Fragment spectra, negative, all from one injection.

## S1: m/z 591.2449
161.024 / 100 (C9H5O3-) | 591.247 / 51 (C30H39O12- precursor) | 133.029 / 17 (C8H5O2-) | 135.046 / 12 (C8H7O2-)
Identity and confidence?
Ion C30H39O12-, likely [M-H]- of C30H40O12; structure open. Estimated probability 0.95. It comes off at 4.6 min. CE 30.

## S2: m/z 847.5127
423.252 / 100 | 255.233 / 68 (C16H31O2-) | 424.256 / 4
Identity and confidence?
Ion formula C40H81O14P2-; adduct and structure open. Class: Glycerophospholipids. Another ion of the same compound would help confirm this. Estimated probability 0.98. It comes off at 7.5 min. CE 30.

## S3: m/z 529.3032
279.234 / 100 (C18H31O2-) | 529.304 / 26 (C27H45O10- precursor) | 113.024 / 21 (C5H5O3-) | 152.996 / 20 | 249.061 / 14 (C9H13O8-) |
267.074 / 11
What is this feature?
Ion C27H45O10-, likely [M-H]- of C27H46O10; structure open. Estimated probability 0.94. It comes off at 6.7 min. CE 30.
Ranked candidates for C27H46O10 [M-H]-: CCCCCC=CCC=CCCCCCCCC(=O)OCC(O)COC1OC(C(=O)O)C(O)C(O)C1O: 16%; not listed: 84%

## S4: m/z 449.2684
281.249 / 100 (C18H33O2-)
Which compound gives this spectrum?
Ion C22H42O7P-, likely [M-H]- of C22H43O7P; structure open. Estimated probability 0.99. It comes off at 7.8 min. CE 30.
Ranked candidates for C22H43O7P [M-H]-: CCCCCCCCC=CCCCCCCCC(=O)OCC(O)COP(=O)(O)OC: 47%; CCCCCCCCC=CCCCCCCCC(=O)OC(CO)COP(=O)(O)OC: 17%; (2-methoxy-3-phosphonooxypropyl) (Z)-octadec-9-enoate, CCCCCCCCC=CCCCCCCCC(=O)OCC(COP(=O)(O)O)OC: 4%; not listed: 32%

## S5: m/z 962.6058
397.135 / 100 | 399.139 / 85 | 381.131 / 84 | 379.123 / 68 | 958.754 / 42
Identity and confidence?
Unassigned. It comes off at 8.1 min. CE 30.

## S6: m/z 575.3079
293.212 / 100 (C18H29O3-) | 253.092 / 25 (C9H17O8-) | 275.201 / 15 (C18H27O2-) | 224.141 / 7
Identity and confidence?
Ion formula C28H47O12-; adduct and structure open. Class: Fatty Acyls. Estimated probability 0.99. It comes off at 5.4 min. CE 30.

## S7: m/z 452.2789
152.996 / 100 (C3H6O5P-) | 452.278 / 71 (C21H43NO7P- precursor) | 171.006 / 70 (C3H8O6P-) | 255.232 / 17 (C16H31O2-) | 378.246 / 13
What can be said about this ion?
Ion formula C21H43NO7P-; adduct and structure open. Estimated probability 1.00. It comes off at 7.1 min. CE 30.

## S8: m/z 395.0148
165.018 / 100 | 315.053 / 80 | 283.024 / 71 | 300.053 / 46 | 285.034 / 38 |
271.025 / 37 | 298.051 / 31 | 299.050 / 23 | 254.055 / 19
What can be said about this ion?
No confident match or formula. It comes off at 4.6 min. CE 30.

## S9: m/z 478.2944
478.294 / 100 (C23H45NO7P- precursor) | 152.995 / 74 (C3H6O5P-) | 171.006 / 60 (C3H8O6P-) | 404.258 / 24 (C20H39NO5P-) | 447.252 / 6 (C22H40O7P-)
Which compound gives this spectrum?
Ion formula C23H45NO7P-; adduct and structure open. Class: Glycerophospholipids. Estimated probability 0.98. It comes off at 7.3 min. CE 30.

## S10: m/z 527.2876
277.218 / 100 (C18H29O2-) | 249.061 / 16 (C9H13O8-) | 113.024 / 14 (C5H5O3-) | 527.286 / 10 (C27H43O10- precursor) | 267.071 / 5 (C9H15O9-) |
231.052 / 5
What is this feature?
Ion formula C27H43O10-; adduct and structure open. Estimated probability 0.97. It comes off at 6.5 min. CE 30.

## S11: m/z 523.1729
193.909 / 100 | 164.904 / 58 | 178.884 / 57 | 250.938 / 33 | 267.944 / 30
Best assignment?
No annotation. It comes off at 7.5 min. CE 30.

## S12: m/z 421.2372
185.022 / 100 (C4H10O6P-) | 110.985 / 38 (CH4O4P-) | 152.996 / 8 (C3H6O5P-) | 253.217 / 5 (C16H29O2-)
Best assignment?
Ion C20H38O7P-, likely [M-H]- of C20H39O7P; structure open. Class: Glycerophospholipids. Estimated probability 0.92. It comes off at 7.3 min. CE 30.
Ranked candidates for C20H39O7P [M-H]-: CCCCCCC=CCCCCCCCC(=O)OCC(O)COP(=O)(O)OC (in silico): 17%; not listed: 83%

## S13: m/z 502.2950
277.217 / 100 (C18H29O2-)
Best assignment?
Ion C25H45NO7P-, likely [M-H]- of C25H46NO7P; structure open. Class: Glycerophospholipids. Estimated probability 0.98. It comes off at 6.5 min. CE 30.
Ranked candidates for C25H46NO7P [M-H]-: CCC=CCC=CCC=CCCCCCCCC(=O)OCC(O)COP(=O)(O)OCCN(C)C: 43%; not listed: 57%

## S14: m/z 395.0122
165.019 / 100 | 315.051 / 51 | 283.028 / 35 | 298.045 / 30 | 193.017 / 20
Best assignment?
Unassigned. It comes off at 4.7 min. CE 30.

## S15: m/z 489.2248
185.022 / 100 | 253.218 / 18 (C16H29O2-) | 110.985 / 10 | 167.011 / 10 | 152.996 / 6
Identity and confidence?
Ion C21H39NaO9P-, likely [M-H+HCOONa]- of C20H39O7P; structure open. Class: Glycerophospholipids. Another ion of the same compound would help confirm this. Estimated probability 0.90. It comes off at 7.4 min. CE 30.

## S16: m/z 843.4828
421.238 / 100 (C27H33O4-) | 185.022 / 94 (C4H10O6P-) | 253.218 / 53 (C16H29O2-)
What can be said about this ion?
Ion formula C40H77O14P2-; adduct and structure open. Class: Glycerophospholipids. Another ion of the same compound would help confirm this. Estimated probability 0.95. It comes off at 7.3 min. CE 30.

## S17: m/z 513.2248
277.218 / 100 (C18H29O2-)
What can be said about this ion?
Ion C23H39NaO9P-, likely [M-H+HCOONa]- of C22H39O7P; structure open. Class: Glycerophospholipids. Another ion of the same compound would help confirm this. Estimated probability 0.91. It comes off at 7.0 min. CE 30.

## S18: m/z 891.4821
445.237 / 100 | 277.217 / 56 (C18H29O2-)
Best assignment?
Ion formula C44H77O14P2-; adduct and structure open. Class: Glycerophospholipids. Another ion of the same compound would help confirm this. Estimated probability 0.96. It comes off at 6.9 min. CE 30.

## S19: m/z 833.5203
833.522 / 100 (C43H78O13P- precursor) | 255.234 / 7 | 391.226 / 5 | 553.277 / 4 (C25H46O11P-) | 279.233 / 4 (C18H31O2-) |
241.012 / 3 (C6H10O8P-) | 297.037 / 2 (C9H14O9P-) | 531.859 / 1
What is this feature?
[M-H]- of PI 16:0_18:2, C43H79O13P (rule-based lipid annotation). It comes off at 7.8 min. CE 30.

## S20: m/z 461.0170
313.071 / 100 (C17H13O6-) | 298.047 / 48 (C16H10O6-•) | 295.059 / 41 (C15H12NaO5-) | 298.084 / 32 (C17H14O5-•)
Best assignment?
Ion formula C18H14NaO11S-; adduct and structure open. Another ion of the same compound would help confirm this. Estimated probability 0.93. It comes off at 4.6 min. CE 30.

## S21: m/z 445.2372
277.218 / 100 (C18H29O2-)
Identity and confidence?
Ion C22H38O7P-, likely [M-H]- of C22H39O7P; structure open. Class: Glycerophospholipids. Estimated probability 0.97. It comes off at 7.0 min. CE 30.
Ranked candidates for C22H39O7P [M-H]-: CCC=CCC=CCC=CCCCCCCCC(=O)OCC(O)COP(=O)(O)OC (in silico): 13%; CCC=CCC=CCC=CCCCCCCCC(=O)OC(CO)COP(=O)(O)OC (in silico): 4%; not listed: 83%

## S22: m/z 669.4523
255.232 / 100 (C16H31O2-) | 391.227 / 30 | 152.995 / 29 (C3H6O5P-) | 409.234 / 15 (C19H38O7P-) | 277.219 / 13 |
351.896 / 6
Identity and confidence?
Ion C37H66O8P-, likely [M-H]- of C37H67O8P; structure open. Class: Glycerophospholipids. Estimated probability 0.99. It comes off at 8.4 min. CE 30.

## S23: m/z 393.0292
298.049 / 100 (C16H10O6-•) | 283.026 / 61 | 313.072 / 29 (C17H13O6-) | 255.030 / 8 | 193.049 / 4
What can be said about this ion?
Ion C17H13O9S-, likely [M-H]- of C17H14O9S; structure open. Estimated probability 0.99. It comes off at 4.6 min. CE 30.

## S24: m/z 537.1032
375.070 / 100 | 161.024 / 87 (C9H5O3-) | 201.017 / 35 (C9H6NaO4-) | 179.033 / 17 (C7H8NaO4-)
Identity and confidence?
Ion formula C25H22NaO12-; adduct and structure open. Class: Organooxygen compounds. Another ion of the same compound would help confirm this. Estimated probability 0.97. It comes off at 4.5 min. CE 30.

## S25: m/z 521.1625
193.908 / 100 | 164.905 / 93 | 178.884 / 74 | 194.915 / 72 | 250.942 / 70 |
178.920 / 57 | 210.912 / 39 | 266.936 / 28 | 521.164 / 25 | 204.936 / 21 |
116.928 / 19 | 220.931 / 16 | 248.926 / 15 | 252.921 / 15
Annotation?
No annotation. It comes off at 7.2 min. CE 30.

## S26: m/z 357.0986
193.050 / 100 (C10H9O4-) | 192.044 / 62 | 133.030 / 40 (C8H5O2-) | 150.031 / 28 (C8H6O3-•) | 161.025 / 26 (C9H5O3-) |
121.029 / 21 (C7H5O2-)
What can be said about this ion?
Ion C19H17O7-, likely [M-H]- of C19H18O7; structure open. Estimated probability 0.97. It comes off at 4.5 min. CE 30.

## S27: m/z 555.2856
555.286 / 100 (C25H47O11S- precursor) | 225.008 / 14 (C6H9O7S-) | 164.986 / 4 (C4H5O5S-) | 299.044 / 3 (C9H15O9S-) | 255.233 / 2 (C16H31O2-) |
152.987 / 1 (C3H5O5S-) | 206.997 / 1 (C6H7O6S-) | 148.991 / 1 (C4H5O4S-) | 243.017 / 1 (C6H11O8S-) | 125.024 / 1 (C6H5O3-) |
122.975 / 1 (C2H3O4S-)
Best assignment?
Ion formula C25H47O11S-; adduct and structure open. Class: Glycerolipids. Estimated probability 0.99. It comes off at 7.0 min. CE 30.

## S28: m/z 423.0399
328.059 / 100 (C17H12O7-•) | 313.036 / 75 (C16H9O7-) | 343.083 / 28 (C18H15O7-) | 285.040 / 5 (C15H9O6-) | 193.051 / 4 (C10H9O4-)
Which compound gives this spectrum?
Ion formula C18H15O10S-; adduct and structure open. Class: Flavonoids. Estimated probability 0.99. It comes off at 4.5 min. CE 30.

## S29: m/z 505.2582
277.218 / 100 (C18H29O2-) | 152.995 / 8
What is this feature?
[M-H]- of LPG 18:3, C24H43O9P (rule-based lipid annotation). It comes off at 6.5 min. CE 30.

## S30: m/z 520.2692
152.996 / 100 (C3H6O5P-) | 433.238 / 5 | 171.005 / 5 (C3H8O6P-)
Best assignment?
Ion formula C24H43NO9P-; adduct and structure open. Class: Glycerophospholipids. Estimated probability 1.00. It comes off at 6.7 min. CE 30.

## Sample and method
Organism: Ipomoea batatas
MS platform: Shimadzu LCMS-9030
Preparation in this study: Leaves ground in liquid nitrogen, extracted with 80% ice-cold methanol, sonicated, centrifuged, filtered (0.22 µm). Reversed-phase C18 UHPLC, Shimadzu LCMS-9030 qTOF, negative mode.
Material: leaves
Method: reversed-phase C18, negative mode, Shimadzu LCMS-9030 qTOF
Extract: 80% methanol
Strain: Atacama
Sample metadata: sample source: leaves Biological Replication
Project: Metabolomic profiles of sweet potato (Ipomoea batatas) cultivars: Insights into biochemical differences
